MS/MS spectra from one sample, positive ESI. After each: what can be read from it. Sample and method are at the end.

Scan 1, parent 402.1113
114.0367 = 513 <C5H8NS+>; 128.0489 = 84 <C9H6N+>; 130.0649 = 268 <C9H8N+>; 142.0644 = 56; 144.0440 = 850 <C9H6NO+>; 145.0455 = 86; 146.0575 = 53; 160.0424 = 999 <C6H10NO2S+>; 161.0468 = 70; 172.0760 = 425 <C11H10NO+>; 173.0791 = 67; 186.0538 = 94; 188.0712 = 181 <C11H10NO2+>; 197.0683 = 54; 199.0858 = 111 <C12H11N2O+>; 243.0764 = 527 <C13H11N2O3+ loss of C6H9NO2S>; 344.0946 = 127; 387.1047 = 87
ID: [M+H]+ of C19H19N3O5S. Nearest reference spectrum oxacillin, O=C(NC1C(=O)N2C1SC(C)(C)C2C(=O)O)c1c(-c2ccccc2)noc1C; the fit is partial, so an isomer is as likely. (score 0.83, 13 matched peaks). RT 289 s.

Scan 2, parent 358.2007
150.0662 = 58; 151.0756 = 416 <C9H11O2+>; 152.0775 = 57; 158.0718 = 115 <C11H10O+•>; 159.0801 = 57 <C11H11O+ loss of C10H17NO3>; 165.0902 = 191 <C10H13O2+ loss of C11H15NO2>; 174.0669 = 156 <C11H10O2+•>; 189.0921 = 292 <C12H13O2+ loss of C9H15NO2>; 190.0888 = 125; 191.0951 = 66; 192.1019 = 53 <C11H14NO2+ loss of C10H14O2>; 206.1171 = 999 <C12H16NO2+ loss of C9H12O2>; 207.1190 = 159; 281.1166 = 62 <C18H17O3+ loss of C3H11NO>; 296.1397 = 99; 315.1565 = 43; 327.1570 = 170 <C20H23O4+ loss of CH5N>; 358.1997 = 134 <precursor>
ID: [M+H]+ of Laudanosine (C21H27NO4); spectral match. COc1ccc(CC2c3cc(OC)c(OC)cc3CCN2C)cc1OC. (Isoquinolines and derivatives). RT 211 s.

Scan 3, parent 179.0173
81.9441 = 71; 97.9918 = 81; 101.0028 = 999 <C2H6NaOS+ loss of C2H6OS>; 102.0012 = 58; 102.9962 = 83; 109.0103 = 82; 110.0297 = 70; 116.0047 = 381; 116.9736 = 89; 117.0015 = 75; 117.9928 = 60; 118.9935 = 91; 125.0106 = 164; 126.0073 = 102; 126.9587 = 64; 155.0231 = 77; 158.9811 = 78; 176.9662 = 75
ID: Composition C4H12NaO2S2+; not identified further. Another ion of the same compound would help confirm this. RT 56 s.

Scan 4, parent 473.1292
294.0782 = 17 <C17H13ClN3+ loss of C10H10ClN>; 296.0771 = 6; 321.0865 = 7; 395.1049 = 11; 396.1089 = 8; 404.0702 = 12 <C23H16Cl2N3+ loss of C4H7N>; 405.0715 = 5; 406.0697 = 5; 429.0663 = 54 <C24H15Cl2N4+ loss of C3H8>; 430.0713 = 22; 431.0810 = 210 <C24H17Cl2N4+ loss of C3H6>; 432.0831 = 62; 433.0799 = 107; 434.0801 = 23; 435.0761 = 6; 443.0816 = 7 <C25H17Cl2N4+ loss of C2H6>; 473.1298 = 999 <precursor>
ID: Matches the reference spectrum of Clofazimine. Formula C27H22Cl2N4, ion [M+H]+, structure CC(C)N=c1cc2n(-c3ccc(Cl)cc3)c3ccccc3nc-2cc1Nc1ccc(Cl)cc1. (Diazanaphthalenes). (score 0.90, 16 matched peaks). RT 363 s.

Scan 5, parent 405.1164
275.0432 = 58 <C14H6F3N2O+ loss of C5H10N2O2>; 276.0683 = 25; 277.0548 = 33; 292.0678 = 23; 304.0689 = 52; 314.0881 = 29 <C17H11F3N3+ loss of C2H5NO3>; 316.0667 = 31 <C19H8F2N3+ loss of H8FNO3>; 324.0931 = 60; 330.0479 = 25 <C16H7F3N3O2+ loss of C3H9NO>; 333.0933 = 29; 344.0999 = 440 <C18H13F3N3O+ loss of CH3NO2>; 345.1028 = 101; 370.0751 = 27; 377.0940 = 27; 387.1045 = 477 <C19H14F3N4O2+ loss of H2O>; 388.1057 = 100; 390.1123 = 26; 405.1165 = 999 <precursor>
ID: Tentative: Tosufloxacin (C19H15F3N4O3, [M+H]+), NC1CCN(c2nc3c(cc2F)c(=O)c(C(=O)O)cn3-c2ccc(F)cc2F)C1, or a close isomer. Class: Organoheterocyclic compounds / Diazanaphthalenes. RT 227 s.

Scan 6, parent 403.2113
105.0690 = 77 <C8H9+>; 107.0864 = 76 <C8H11+>; 121.0647 = 135 <C8H9O+>; 145.1018 = 91 <C11H13+>; 147.0805 = 80 <C10H11O+>; 163.1116 = 999 <C11H15O+>; 164.1139 = 103; 171.0803 = 83; 239.1433 = 102 <C17H19O+ loss of C6H12O5>; 279.1733 = 85 <C20H23O+ loss of C3H8O5>; 283.1684 = 104 <C19H23O2+ loss of C4H8O4>; 284.1753 = 87; 299.1645 = 94 <C19H23O3+ loss of C4H8O3>; 301.1781 = 122 <C19H25O3+ loss of C4H6O3>; 313.1785 = 91 <C20H25O3+ loss of C3H6O3>; 325.1801 = 121 <C21H25O3+ loss of C2H6O3>; 343.1899 = 296 <C21H27O4+ loss of C2H4O2>; 403.2097 = 238 <precursor>
ID: [M+H]+ of C23H30O6. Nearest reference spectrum Cortisone acetate, CC(=O)OCC(=O)C1(O)CCC2C3CC=C4CC(=O)CCC4(C)C3C(=O)CC21C; the fit is partial, so an isomer is as likely. RT 305 s.

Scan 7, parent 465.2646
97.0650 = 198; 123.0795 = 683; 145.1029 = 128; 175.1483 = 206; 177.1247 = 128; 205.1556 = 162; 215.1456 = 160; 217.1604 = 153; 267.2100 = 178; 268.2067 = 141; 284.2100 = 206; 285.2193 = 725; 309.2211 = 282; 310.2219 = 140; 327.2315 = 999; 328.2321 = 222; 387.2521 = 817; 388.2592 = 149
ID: No confident match or formula. RT 383 s.

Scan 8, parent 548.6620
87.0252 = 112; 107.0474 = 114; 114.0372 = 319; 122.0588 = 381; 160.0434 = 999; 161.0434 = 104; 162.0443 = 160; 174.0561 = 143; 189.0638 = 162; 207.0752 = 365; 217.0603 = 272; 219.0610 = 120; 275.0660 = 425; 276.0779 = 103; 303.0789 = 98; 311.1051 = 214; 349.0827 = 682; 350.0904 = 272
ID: No confident match or formula. RT 247 s.

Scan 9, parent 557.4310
100.0749 = 19; 100.1120 = 209 <C6H14N+>; 124.1121 = 21 <C8H14N+>; 142.1246 = 45; 145.1008 = 23 <C11H13+>; 255.2080 = 22 <C14H27N2O2+>; 338.2833 = 165 <C24H36N+>; 339.2866 = 48; 356.2941 = 185 <C24H38NO+>; 357.2939 = 78; 358.3006 = 24; 398.3027 = 120 <C26H40NO2+ loss of C8H17NO2>; 399.3080 = 37; 401.2480 = 31; 416.3147 = 38 <C26H42NO3+ loss of C8H15NO>; 497.4106 = 42 <C32H53N2O2+ loss of C2H4O2>; 498.4196 = 32; 557.4303 = 999 <precursor>
ID: Formula C34H57N2O4, ion [M]+. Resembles Vecuronium (CC(=O)OC1CC2CCC3C(CCC4(C)C3CC([N+]3(C)CCCCC3)C4OC(C)=O)C2(C)CC1N1CCCCC1) but not peak for peak; possibly an isomer. (Lipids and lipid-like molecules > Steroids and steroid derivatives). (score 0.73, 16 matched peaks). RT 225 s.

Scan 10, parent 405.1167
122.0575 = 28; 160.0420 = 58 <C9H5FN2+•>; 172.9534 = 27; 217.0659 = 34; 275.0418 = 56; 275.0640 = 39; 304.0713 = 55 <C17H11F3O2+•>; 314.0914 = 43; 316.0664 = 36 <C19H8F2N3+ loss of H8FNO3>; 324.0917 = 43; 342.0839 = 38 <C18H11F3N3O+ loss of CH5NO2>; 344.0998 = 393 <C18H13F3N3O+ loss of CH3NO2>; 345.1011 = 48; 350.0780 = 39; 367.1034 = 25; 387.1053 = 447 <C19H14F3N4O2+ loss of H2O>; 388.1081 = 51; 405.1163 = 999 <precursor>
ID: Tosufloxacin, NC1CCN(c2nc3c(cc2F)c(=O)c(C(=O)O)cn3-c2ccc(F)cc2F)C1 or a close isomer (C19H15F3N4O3, [M+H]+). Likely class: Diazanaphthalenes. RT 220 s.
Chance of each structure for C19H15F3N4O3 [M+H]+: Tosufloxacin, NC1CCN(c2nc3c(cc2F)c(=O)c(C(=O)O)cn3-c2ccc(F)cc2F)C1: 0.47; something else: 0.53

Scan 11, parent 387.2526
97.0641 = 237 <C6H9O+>; 107.0848 = 132 <C8H11+>; 123.0798 = 999 <C8H11O+>; 137.0962 = 227 <C9H13O+>; 145.1004 = 138 <C11H13+>; 147.1176 = 162 <C11H15+>; 159.1154 = 199; 161.1333 = 125 <C12H17+>; 171.1160 = 166 <C13H15+>; 173.1328 = 221 <C13H17+>; 175.1481 = 253 <C13H19+>; 199.1483 = 124 <C15H19+ loss of C9H16O4>; 214.1351 = 244 <C15H18O+•>; 227.1801 = 143 <C17H23+ loss of C7H12O4>; 267.2100 = 282 <C20H27+ loss of C4H8O4>; 284.2130 = 138 <C20H28O+•>; 285.2202 = 468 <C20H29O+ loss of C4H6O3>; 327.2305 = 320 <C22H31O2+ loss of C2H4O2>
ID: [M+H]+, C24H34O4, CC(=O)OC1(C(C)=O)CCC2C3CC(C)C4=CC(=O)CCC4(C)C3CCC21C, Medroxyprogesterone acetate [level 2] The spectrum does not separate it from CC(=O)OC1(C(C)=O)CCC2C3CC(C)=C4CC(=O)CCC4(C)C3CCC21C. (Steroids and steroid derivatives) Possibly an in-source product of scan 7. RT 383 s.

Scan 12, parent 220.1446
91.0528 = 104; 103.0170 = 133; 104.0496 = 168 <C7H6N+ loss of C5H12N2O>; 106.0656 = 122 <C7H8N+ loss of C5H10N2O>; 116.0483 = 70 <C8H6N+ loss of C4H12N2O>; 118.0508 = 100; 119.0538 = 86; 130.0285 = 170; 133.0751 = 244 <C8H9N2+ loss of C4H9NO>; 135.0908 = 193 <C8H11N2+ loss of C4H7NO>; 136.0942 = 92; 147.0555 = 152 <C8H7N2O+ loss of C4H11N>; 153.0437 = 74; 160.0853 = 75; 161.0706 = 999 <C9H9N2O+ loss of C3H9N>; 162.0740 = 88; 178.0977 = 66 <C9H12N3O+ loss of C3H6>; 195.0904 = 78
ID: C12H18N3O+; most likely C12H17N3O as [M+H]+. No structure assigned. Likely class: Benzene and substituted derivatives. RT 207 s.
Chance of each structure for C12H17N3O [M+H]+: 4-[(methylhydrazinylidene)methyl]-N-propan-2-ylbenzamide, CNN=Cc1ccc(C(=O)NC(C)C)cc1: 0.49; something else: 0.51

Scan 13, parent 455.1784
106.0665 = 25; 133.0488 = 21 <C5H9O4+>; 134.0595 = 384 <C8H8NO+>; 135.0633 = 45; 152.9470 = 14; 154.9457 = 11; 175.0726 = 685 <C7H7N6+>; 176.0778 = 111; 177.0862 = 46 <C6H13N2O4+>; 308.1252 = 999; 309.1273 = 186; 310.1304 = 22
ID: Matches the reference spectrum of Methotrexate. Formula C20H22N8O5, ion [M+H]+, structure CN(Cc1cnc2nc(N)nc(N)c2n1)c1ccc(C(=O)NC(CCC(=O)O)C(=O)O)cc1. Belongs to Organic acids and derivatives > Carboxylic acids and derivatives. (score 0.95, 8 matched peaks). RT 167 s.

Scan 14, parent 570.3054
116.0703 = 44 <C5H10NO2+>; 151.0744 = 54 <C9H11O2+>; 152.0820 = 22; 160.0892 = 20; 163.0753 = 25; 165.0931 = 43; 189.0908 = 88 <C12H13O2+>; 206.1164 = 19; 219.1266 = 23; 256.1544 = 999 <C13H22NO4+>; 257.1574 = 164; 265.1241 = 24; 327.1576 = 113 <C20H23O4+>; 328.1615 = 22; 329.1664 = 24; 370.2007 = 55 <C22H28NO4+>; 427.9268 = 18; 570.3043 = 267 <precursor>
ID: Composition C32H44NO8+; not identified further. Likely class: Isoquinolines and derivatives. RT 265 s.
Chance of each structure for C32H44NO8 [M]+: C=CC(=O)OCCCCCOC(=O)CC[N+]1(C)CCc2cc(OC)c(OC)cc2C1Cc1ccc(OC)c(OC)c1: 0.30; C=CC(=O)OCCCCCOC(=O)CC[N+]1(C)Cc2cc(OC)c(OC)cc2C(Cc2ccc(OC)c(OC)c2)C1: 0.03; something else: 0.67

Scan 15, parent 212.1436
47.9866 = 49; 92.0499 = 74 <C6H6N+ loss of C9H12>; 93.0563 = 111 <C6H7N+•>; 115.0317 = 43; 120.0807 = 999 <C8H10N+ loss of C7H8>; 120.9611 = 58; 121.0850 = 122; 135.1051 = 111 <C9H13N+•>; 153.0750 = 47; 153.8924 = 70; 154.0619 = 69; 155.8944 = 63; 168.0828 = 135; 169.0876 = 264 <C12H11N+•>; 170.0969 = 225 <C12H12N+ loss of C3H6>; 171.1156 = 48 <C13H15+ loss of C2H3N>; 188.9290 = 46; 212.1426 = 258 <precursor>
ID: C15H18N+; most likely C15H17N as [M+H]+. No structure assigned. RT 426 s.
Chance of each structure for C15H17N [M+H]+: N-phenyl-4-propan-2-ylaniline, CC(C)c1ccc(Nc2ccccc2)cc1: 0.34; N-phenyl-3-propan-2-ylaniline, CC(C)c1cccc(Nc2ccccc2)c1: 0.05; something else: 0.61

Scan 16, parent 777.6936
323.9644 = 60; 335.9662 = 37; 350.9736 = 179; 351.9708 = 36; 379.9519 = 122; 380.9561 = 46; 450.8679 = 46; 477.8803 = 55; 576.7655 = 40; 577.7736 = 46; 591.7513 = 49; 604.7844 = 223; 633.7604 = 167; 634.7673 = 37; 718.6576 = 87; 731.6867 = 999 <C46H92NaO4+ loss of CH2O2>; 732.6899 = 195; 777.6890 = 50 <precursor>
ID: Composition C47H94NaO6+; not identified further. RT 290 s.

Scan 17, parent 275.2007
83.0484 = 136 <C5H7O+ loss of C13H20O>; 93.0696 = 162 <C7H9+ loss of C11H18O2>; 105.0696 = 190 <C8H9+ loss of C10H18O2>; 107.0849 = 127 <C8H11+ loss of C10H16O2>; 109.0643 = 999 <C7H9O+ loss of C11H18O>; 119.0845 = 144 <C9H11+ loss of C9H16O2>; 133.1015 = 154 <C10H13+ loss of C8H14O2>; 135.0807 = 129 <C9H11O+ loss of C9H16O>; 145.1015 = 304 <C11H13+ loss of C7H14O2>; 147.1166 = 196 <C11H15+ loss of C7H12O2>; 157.1004 = 159 <C12H13+ loss of C6H14O2>; 183.1167 = 150; 185.1328 = 191 <C14H17+ loss of C4H10O2>; 187.1480 = 240 <C14H19+ loss of C4H8O2>; 199.1481 = 188 <C15H19+ loss of C3H8O2>; 239.1793 = 280 <C18H23+ loss of 2 H2O>; 257.1899 = 286 <C18H25O+ loss of H2O>; 275.1985 = 427 <precursor>
ID: Composition C18H27O2+; not identified further. RT 300 s.

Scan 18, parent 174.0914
97.9996 = 100; 104.0489 = 197 <C7H6N+ loss of C4H6O>; 106.9960 = 89; 116.0032 = 115; 118.9210 = 82; 130.0640 = 999 <C9H8N+ loss of C2H4O>; 131.0476 = 118; 131.0735 = 323 <C9H9N+•>; 132.0577 = 113 <C9H8O+•>; 132.0786 = 136; 138.9502 = 160; 142.0667 = 103; 143.0735 = 222 <C10H9N+•>; 144.0753 = 83; 150.9830 = 83; 156.9659 = 134; 159.0688 = 369; 174.0928 = 217 <precursor>
ID: Composition C11H12NO+; not identified further. May be an in-source fragment. RT 218 s.

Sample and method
Mass spectrometer: maXis
Preparation in this study: 137 standards mixed equimolar at 10 uM, diluted 1:10 to 100 pM, injected in triplicate with washes; Bruker maXis, positive mode.
Study design: A mixture of 137 standards at equimolar concentration was serially diluted 1:10 from 10 uM to 100 pM to build a calibration curve. Each sample was injected three times in positive mode, with blanks and solvent washes between runs.
Run type: standard
Material: 137 standards mixture
Method: maXis, positive mode
Dose: 1uM
Study: 137 Standards maXis No Background Positive
Tags: 137 Standards, Calibration Curve
MassIVE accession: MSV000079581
